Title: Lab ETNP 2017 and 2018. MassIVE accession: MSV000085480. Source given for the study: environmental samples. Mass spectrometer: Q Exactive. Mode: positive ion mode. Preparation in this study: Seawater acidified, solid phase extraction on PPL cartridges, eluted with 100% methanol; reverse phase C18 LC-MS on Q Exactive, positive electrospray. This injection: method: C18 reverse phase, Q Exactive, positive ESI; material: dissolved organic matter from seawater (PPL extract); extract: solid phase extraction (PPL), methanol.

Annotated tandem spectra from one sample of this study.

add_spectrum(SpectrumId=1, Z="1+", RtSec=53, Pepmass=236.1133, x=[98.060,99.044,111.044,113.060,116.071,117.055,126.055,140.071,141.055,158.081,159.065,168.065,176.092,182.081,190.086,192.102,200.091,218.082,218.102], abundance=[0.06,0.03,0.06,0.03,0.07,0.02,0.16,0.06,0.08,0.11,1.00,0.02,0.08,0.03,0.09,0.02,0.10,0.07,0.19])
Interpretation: Ion formula C9H18NO6+; adduct and structure open.
Peaks: 218.102 C9H16NO5+ (loss of H2O); 200.091 C9H14NO4+ (loss of 2 H2O); 176.092 C7H14NO4+ (loss of C2H4O2); 159.065 C7H11O4+ (loss of C2H7NO2); 158.081 C7H12NO3+ (loss of C2H6O3); 141.055 C7H9O3+ (loss of C2H9NO3); 140.071 C7H10NO2+ (loss of C2H8O4); 126.055 C6H8NO2+ (loss of C3H10O4); 116.071 C5H10NO2+ (loss of C4H8O4); 111.044 C6H7O2+ (loss of C3H11NO4); 98.060 C5H8NO+ (loss of C4H10O5)

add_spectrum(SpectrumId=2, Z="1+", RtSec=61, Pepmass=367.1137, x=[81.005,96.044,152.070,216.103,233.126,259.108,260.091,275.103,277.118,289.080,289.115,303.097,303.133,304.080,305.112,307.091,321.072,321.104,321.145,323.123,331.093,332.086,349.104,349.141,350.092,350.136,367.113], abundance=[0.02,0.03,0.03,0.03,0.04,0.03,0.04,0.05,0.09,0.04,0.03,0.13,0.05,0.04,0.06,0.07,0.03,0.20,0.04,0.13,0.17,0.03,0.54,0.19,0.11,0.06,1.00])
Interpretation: Ion formula C16H19N2O8+; adduct and structure open.
Peaks: 367.113 precursor; 349.104 C16H17N2O7+ (loss of H2O); 331.093 C16H15N2O6+ (loss of 2 H2O); 323.123 C15H19N2O6+ (loss of CO2); 321.072 C14H13N2O7+ (loss of C2H6O); 305.112 C15H17N2O5+ (loss of CH2O3); 304.080 C15H14NO6+ (loss of CH5NO2); 303.097 C15H15N2O5+ (loss of CH2O2 + H2O); 277.118 C14H17N2O4+ (loss of C2H2O4); 275.103 C14H15N2O4+ (loss of C2H4O4); 260.091 C14H14NO4+ (loss of C2H5NO4); 259.108 C14H15N2O3+ (loss of C2H4O5); 216.103 C13H14NO2+ (loss of C3H5NO6); 152.070 C8H10NO2+; 96.044 C5H6NO+

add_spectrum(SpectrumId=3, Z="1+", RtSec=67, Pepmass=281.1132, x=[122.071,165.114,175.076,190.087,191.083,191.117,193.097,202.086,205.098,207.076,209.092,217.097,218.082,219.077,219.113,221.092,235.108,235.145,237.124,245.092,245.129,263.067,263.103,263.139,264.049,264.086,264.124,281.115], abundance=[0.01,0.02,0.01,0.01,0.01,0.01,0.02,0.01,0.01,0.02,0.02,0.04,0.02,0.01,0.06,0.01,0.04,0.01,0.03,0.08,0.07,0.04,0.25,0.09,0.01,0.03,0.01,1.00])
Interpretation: Ion formula C13H17N2O5+; adduct and structure open.
Peaks: 281.115 precursor; 264.086 C13H14NO5+ (loss of NH3); 263.103 C13H15N2O4+ (loss of H2O); 245.092 C13H13N2O3+ (loss of 2 H2O); 237.124 C12H17N2O3+ (loss of CO2); 235.108 C12H15N2O3+ (loss of CH2O2); 221.092 C11H13N2O3+ (loss of C2H4O2); 219.113 C12H15N2O2+ (loss of CH2O3); 219.077 C11H11N2O3+ (loss of C2H6O2); 218.082 C12H12NO3+ (loss of CH5NO2); 217.097 C12H13N2O2+ (loss of CH2O2 + H2O); 209.092 C10H13N2O3+ (loss of C3H4O2); 207.076 C10H11N2O3+ (loss of C3H6O2); 205.098 C11H13N2O2+ (loss of C2H4O3); 193.097 C10H13N2O2+ (loss of C3H4O3); 191.117 C11H15N2O+ (loss of C2H2O4); 191.083 C10H11N2O2+ (loss of C3H6O3); 190.087 C11H12NO2+ (loss of C2H5NO3); 175.076 C11H11O2+ (loss of C2H6N2O3)

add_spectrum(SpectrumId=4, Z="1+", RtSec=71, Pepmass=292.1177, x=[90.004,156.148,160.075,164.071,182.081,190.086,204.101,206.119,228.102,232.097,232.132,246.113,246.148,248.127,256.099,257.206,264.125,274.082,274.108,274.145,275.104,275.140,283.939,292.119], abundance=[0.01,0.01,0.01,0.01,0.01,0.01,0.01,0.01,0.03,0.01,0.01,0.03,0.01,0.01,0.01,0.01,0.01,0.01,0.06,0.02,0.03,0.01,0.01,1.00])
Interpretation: Ion formula C15H18NO5+; adduct and structure open.
Peaks: 292.119 precursor; 274.108 C15H16NO4+ (loss of H2O); 264.125 C14H18NO4+ (loss of CO); 246.113 C14H16NO3+ (loss of CH2O2); 232.097 C13H14NO3+ (loss of C2H4O2); 228.102 C14H14NO2+ (loss of CH2O2 + H2O); 206.119 C12H16NO2+ (loss of C3H2O3); 204.101 C12H14NO2+ (loss of C3H4O3); 190.086 C11H12NO2+ (loss of C4H6O3); 182.081 C9H12NO3+ (loss of C6H6O2); 164.071 C9H10NO2+ (loss of C6H8O3); 160.075 C10H10NO+ (loss of C5H8O4)

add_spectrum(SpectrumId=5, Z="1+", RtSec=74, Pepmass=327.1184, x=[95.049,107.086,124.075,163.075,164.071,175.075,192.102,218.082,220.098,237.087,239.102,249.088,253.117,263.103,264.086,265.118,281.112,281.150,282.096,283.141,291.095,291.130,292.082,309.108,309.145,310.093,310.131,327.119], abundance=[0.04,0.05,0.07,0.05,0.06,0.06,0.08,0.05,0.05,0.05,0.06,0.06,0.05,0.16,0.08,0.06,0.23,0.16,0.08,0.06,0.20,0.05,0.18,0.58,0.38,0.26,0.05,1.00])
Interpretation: Ion formula C14H19N2O7+; adduct and structure open. Likely class: Carboxylic acids and derivatives.
Peaks: 327.119 precursor; 310.093 C14H16NO7+ (loss of NH3); 309.108 C14H17N2O6+ (loss of H2O); 292.082 C14H14NO6+ (loss of H2O + NH3); 282.096 C13H16NO6+ (loss of CH3NO); 281.112 C13H17N2O5+ (loss of CH2O2); 265.118 C13H17N2O4+ (loss of CH2O3); 264.086 C13H14NO5+ (loss of CH5NO2); 263.103 C13H15N2O4+ (loss of CH2O2 + H2O); 253.117 C12H17N2O4+ (loss of C2H2O3); 249.088 C12H13N2O4+ (loss of C2H6O3); 239.102 C11H15N2O4+ (loss of C3H4O3); 237.087 C11H13N2O4+ (loss of C3H6O3); 220.098 C12H14NO3+ (loss of C2H5NO4); 218.082 C12H12NO3+ (loss of C2H7NO4); 192.102 C11H14NO2+ (loss of C3H5NO5); 175.075 C11H11O2+ (loss of C3H8N2O5); 164.071 C9H10NO2+ (loss of C5H9NO5); 163.075 C10H11O2+ (loss of C4H8N2O5); 124.075 C7H10NO+; 107.086 C8H11+; 95.049 C6H7O+

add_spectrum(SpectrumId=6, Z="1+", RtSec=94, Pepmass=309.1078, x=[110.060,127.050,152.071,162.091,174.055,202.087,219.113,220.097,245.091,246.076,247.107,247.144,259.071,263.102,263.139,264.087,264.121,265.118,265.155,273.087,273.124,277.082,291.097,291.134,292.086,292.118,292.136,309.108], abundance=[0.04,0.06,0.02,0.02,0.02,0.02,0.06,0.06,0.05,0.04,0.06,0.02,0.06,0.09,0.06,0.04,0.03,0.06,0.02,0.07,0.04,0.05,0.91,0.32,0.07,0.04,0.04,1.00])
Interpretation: Ion formula C14H17N2O6+; adduct and structure open.
Peaks: 309.108 precursor; 291.097 C14H15N2O5+ (loss of H2O); 277.082 C13H13N2O5+ (loss of CH4O); 273.087 C14H13N2O4+ (loss of 2 H2O); 265.118 C13H17N2O4+ (loss of CO2); 264.087 C13H14NO5+ (loss of CH3NO); 263.102 C13H15N2O4+ (loss of CH2O2); 259.071 C13H11N2O4+ (loss of CH6O2); 247.107 C13H15N2O3+ (loss of CH2O3); 246.076 C13H12NO4+ (loss of CH5NO2); 245.091 C13H13N2O3+ (loss of CH2O2 + H2O); 220.097 C12H14NO3+ (loss of C2H3NO3); 219.113 C12H15N2O2+ (loss of C2H2O4); 127.050 C5H7N2O2+ (loss of C9H10O4); 110.060 C6H8NO+ (loss of C8H9NO5)

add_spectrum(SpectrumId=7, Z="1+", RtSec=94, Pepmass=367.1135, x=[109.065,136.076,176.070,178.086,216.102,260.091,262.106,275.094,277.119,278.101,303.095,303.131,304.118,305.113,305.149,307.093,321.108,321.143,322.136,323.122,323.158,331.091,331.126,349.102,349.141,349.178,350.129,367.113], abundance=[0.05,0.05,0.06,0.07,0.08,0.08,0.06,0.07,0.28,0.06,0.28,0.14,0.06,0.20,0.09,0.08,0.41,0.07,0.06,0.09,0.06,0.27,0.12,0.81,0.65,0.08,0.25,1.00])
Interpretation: Ion formula C16H19N2O8+; adduct and structure open.
Peaks: 367.113 precursor; 349.102 C16H17N2O7+ (loss of H2O); 323.122 C15H19N2O6+ (loss of CO2); 321.108 C15H17N2O6+ (loss of CH2O2); 307.093 C14H15N2O6+ (loss of C2H4O2); 305.113 C15H17N2O5+ (loss of CH2O3); 303.095 C12H17NO8+•; 278.101 C14H16NO5+ (loss of C2H3NO3); 277.119 C14H17N2O4+ (loss of C2H2O4); 262.106 C14H16NO4+ (loss of C2H3NO4); 260.091 C14H14NO4+ (loss of C2H5NO4); 216.102 C13H14NO2+ (loss of C3H5NO6); 178.086 C10H12NO2+ (loss of C6H7NO6); 176.070 C10H10NO2+ (loss of C6H9NO6); 136.076 C8H10NO+; 109.065 C7H9O+

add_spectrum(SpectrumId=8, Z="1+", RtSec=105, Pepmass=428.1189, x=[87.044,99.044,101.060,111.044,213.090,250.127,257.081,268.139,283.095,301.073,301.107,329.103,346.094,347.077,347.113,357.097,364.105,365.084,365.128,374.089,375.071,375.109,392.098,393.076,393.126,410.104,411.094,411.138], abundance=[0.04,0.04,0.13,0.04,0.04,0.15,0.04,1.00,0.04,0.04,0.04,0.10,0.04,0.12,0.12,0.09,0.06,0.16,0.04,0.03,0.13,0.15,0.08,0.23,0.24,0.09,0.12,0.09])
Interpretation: Unassigned.

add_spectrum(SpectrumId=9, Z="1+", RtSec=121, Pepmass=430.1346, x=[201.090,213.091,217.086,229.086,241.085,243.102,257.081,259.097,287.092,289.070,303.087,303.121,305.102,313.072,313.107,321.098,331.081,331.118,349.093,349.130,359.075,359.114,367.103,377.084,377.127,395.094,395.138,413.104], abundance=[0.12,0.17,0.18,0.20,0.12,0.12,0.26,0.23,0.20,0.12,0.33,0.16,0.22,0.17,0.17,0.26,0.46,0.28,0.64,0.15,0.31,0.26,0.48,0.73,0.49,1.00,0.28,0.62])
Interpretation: Not annotated.

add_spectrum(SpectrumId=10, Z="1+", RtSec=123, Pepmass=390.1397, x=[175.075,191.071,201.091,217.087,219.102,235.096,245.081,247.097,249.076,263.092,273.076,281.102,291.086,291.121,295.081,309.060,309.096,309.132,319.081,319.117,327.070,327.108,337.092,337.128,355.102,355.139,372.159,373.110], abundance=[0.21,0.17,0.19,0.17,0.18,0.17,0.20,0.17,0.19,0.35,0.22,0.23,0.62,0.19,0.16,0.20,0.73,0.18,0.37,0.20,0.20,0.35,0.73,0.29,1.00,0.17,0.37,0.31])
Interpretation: Ion C16H24NO10+, likely [M+NH4]+ of C16H20O10; structure open.
Peaks: 355.102 C16H19O9+ (loss of H2O + NH3); 337.092 C16H17O8+ (loss of 2 H2O + NH3); 327.108 C15H19O8+ (loss of CH5NO2); 327.070 C14H15O9+ (loss of C2H9NO); 319.081 C16H15O7+ (loss of H9NO3); 309.096 C15H17O7+ (loss of CH7NO3); 309.060 C14H13O8+ (loss of C2H11NO2); 295.081 C14H15O7+ (loss of C2H9NO3); 291.086 C15H15O6+ (loss of CH9NO4); 281.102 C14H17O6+ (loss of C2H7NO4); 273.076 C15H13O5+ (loss of CH11NO5); 263.092 C14H15O5+ (loss of C2H9NO5); 249.076 C13H13O5+ (loss of C3H11NO5); 247.097 C14H15O4+ (loss of C2H9NO6); 245.081 C14H13O4+ (loss of C2H11NO6); 235.096 C13H15O4+ (loss of C3H9NO6); 219.102 C13H15O3+ (loss of C3H9NO7); 217.087 C13H13O3+ (loss of C3H11NO7); 201.091 C13H13O2+ (loss of C3H11NO8); 191.071 C11H11O3+ (loss of C5H13NO7); 175.075 C11H11O2+

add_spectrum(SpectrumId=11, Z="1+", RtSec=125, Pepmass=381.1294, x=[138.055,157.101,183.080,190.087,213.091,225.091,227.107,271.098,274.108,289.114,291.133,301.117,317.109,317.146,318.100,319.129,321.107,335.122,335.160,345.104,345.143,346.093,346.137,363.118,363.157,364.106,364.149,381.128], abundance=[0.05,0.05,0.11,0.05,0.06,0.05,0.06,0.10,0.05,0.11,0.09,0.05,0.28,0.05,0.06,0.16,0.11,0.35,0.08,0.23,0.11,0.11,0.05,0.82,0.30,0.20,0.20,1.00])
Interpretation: Ion formula C17H21N2O8+; adduct and structure open.
Peaks: 381.128 precursor; 363.118 C17H19N2O7+ (loss of H2O); 346.093 C17H16NO7+ (loss of H2O + NH3); 335.122 C16H19N2O6+ (loss of CH2O2); 321.107 C15H17N2O6+ (loss of C2H4O2); 319.129 C16H19N2O5+ (loss of CH2O3); 317.109 C13H19NO8+•; 301.117 C16H17N2O4+ (loss of CH4O4); 291.133 C15H19N2O4+ (loss of C2H2O4); 274.108 C15H16NO4+ (loss of C2H5NO4); 227.107 C15H15O2+ (loss of C2H6N2O6); 225.091 C15H13O2+ (loss of C2H8N2O6); 213.091 C14H13O2+ (loss of C3H8N2O6); 190.087 C11H12NO2+ (loss of C6H9NO6); 183.080 C13H11O+ (loss of C4H10N2O7); 157.101 C12H13+; 138.055 C7H8NO2+

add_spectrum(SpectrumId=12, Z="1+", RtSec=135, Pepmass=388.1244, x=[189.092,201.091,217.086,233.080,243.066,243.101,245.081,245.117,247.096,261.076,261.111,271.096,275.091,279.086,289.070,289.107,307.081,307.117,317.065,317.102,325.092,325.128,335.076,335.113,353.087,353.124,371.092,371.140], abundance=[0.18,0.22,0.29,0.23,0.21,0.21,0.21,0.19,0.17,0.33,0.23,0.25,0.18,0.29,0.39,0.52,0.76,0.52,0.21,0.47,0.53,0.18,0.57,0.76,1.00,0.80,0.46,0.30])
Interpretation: Ion C16H22NO10+, likely [M+NH4]+ of C16H18O10; structure open.
Peaks: 353.087 C16H17O9+ (loss of H2O + NH3); 335.076 C16H15O8+ (loss of 2 H2O + NH3); 325.092 C15H17O8+ (loss of CH5NO2); 317.065 C16H13O7+ (loss of H9NO3); 307.081 C15H15O7+ (loss of CH7NO3); 289.070 C15H13O6+ (loss of CH9NO4); 279.086 C14H15O6+ (loss of C2H7NO4); 275.091 C15H15O5+ (loss of CH7NO5); 261.111 C15H17O4+ (loss of CH5NO6); 261.076 C14H13O5+ (loss of C2H9NO5); 247.096 C14H15O4+ (loss of C2H7NO6); 245.117 C15H17O3+ (loss of CH5NO7); 245.081 C14H13O4+ (loss of C2H9NO6); 243.101 C15H15O3+ (loss of CH7NO7); 243.066 C14H11O4+ (loss of C2H11NO6); 233.080 C13H13O4+ (loss of C3H9NO6); 217.086 C13H13O3+ (loss of C3H9NO7); 201.091 C13H13O2+ (loss of C3H9NO8); 189.092 C12H13O2+ (loss of C4H9NO8)
